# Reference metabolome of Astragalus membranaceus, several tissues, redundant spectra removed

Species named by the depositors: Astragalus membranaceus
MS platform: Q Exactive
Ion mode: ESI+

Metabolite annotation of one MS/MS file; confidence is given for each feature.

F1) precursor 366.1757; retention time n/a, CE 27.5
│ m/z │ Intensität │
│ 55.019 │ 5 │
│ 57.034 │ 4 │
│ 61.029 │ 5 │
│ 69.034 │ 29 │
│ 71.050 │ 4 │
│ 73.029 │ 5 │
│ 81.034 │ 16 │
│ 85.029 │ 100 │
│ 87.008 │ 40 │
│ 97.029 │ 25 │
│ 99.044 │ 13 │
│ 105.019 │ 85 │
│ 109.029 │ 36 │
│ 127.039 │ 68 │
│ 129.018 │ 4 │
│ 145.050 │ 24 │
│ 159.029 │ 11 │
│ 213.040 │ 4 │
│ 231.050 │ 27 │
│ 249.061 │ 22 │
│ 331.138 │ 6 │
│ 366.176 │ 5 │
Likely formula C15H24O9 ([M+NH4]+, ion C15H28NO9+).
Peaks: 55.019: C3H3O+ | 57.034: C3H5O+ | 61.029: C2H5O2+ | 69.034: C4H5O+ | 73.029: C3H5O2+ | 81.034: C5H5O+ | 85.029: C4H5O2+ | 87.008: C3H3O3+ | 97.029: C5H5O2+ | 99.044: C5H7O2+ | 105.019: C3H5O4+ | 109.029: C6H5O2+ | 127.039: C6H7O3+ | 129.018: C5H5O4+ | 145.050: C6H9O4+ | 159.029: C6H7O5+ | 249.061: C9H13O8+ | 331.138: C15H23O8+ (loss of H2O + NH3) | 366.176: C15H28NO9+ (precursor)
Ranked candidates for C15H24O9 [M+NH4]+: 43% CCC=CCCOC1OC(COC(=O)CC(=O)O)C(O)C(O)C1O | 57% not listed

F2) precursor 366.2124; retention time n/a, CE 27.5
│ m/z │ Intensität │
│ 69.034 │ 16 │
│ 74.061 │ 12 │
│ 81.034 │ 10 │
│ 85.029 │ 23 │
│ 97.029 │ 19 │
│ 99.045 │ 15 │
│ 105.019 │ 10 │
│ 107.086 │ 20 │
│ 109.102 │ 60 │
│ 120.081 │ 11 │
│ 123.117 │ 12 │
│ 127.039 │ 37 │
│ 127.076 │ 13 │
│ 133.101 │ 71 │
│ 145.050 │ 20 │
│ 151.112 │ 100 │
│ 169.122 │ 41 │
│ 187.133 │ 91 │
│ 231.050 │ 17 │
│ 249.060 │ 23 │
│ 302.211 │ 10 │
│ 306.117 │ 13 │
Likely formula C16H28O8 ([M+NH4]+, ion C16H32NO8+).
Peaks: 69.034: C4H5O+ | 81.034: C5H5O+ | 85.029: C4H5O2+ | 97.029: C5H5O2+ | 99.045: C5H7O2+ | 105.019: C3H5O4+ | 107.086: C8H11+ | 109.102: C8H13+ | 123.117: C9H15+ | 127.039: C6H7O3+ | 127.076: C7H11O2+ | 133.101: C10H13+ | 145.050: C6H9O4+ | 151.112: C10H15O+ | 169.122: C10H17O2+ | 187.133: C10H19O3+

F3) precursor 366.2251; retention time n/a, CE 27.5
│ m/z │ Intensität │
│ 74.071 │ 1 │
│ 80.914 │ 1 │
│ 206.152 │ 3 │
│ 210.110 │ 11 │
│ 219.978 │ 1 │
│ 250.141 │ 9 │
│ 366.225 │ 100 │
The ion is C18H33NNaO5+.
Peaks: 206.152: C11H21NNaO+ | 210.110: C9H17NNaO3+ | 250.141: C12H21NNaO3+ | 366.225: C18H33NNaO5+ (precursor)
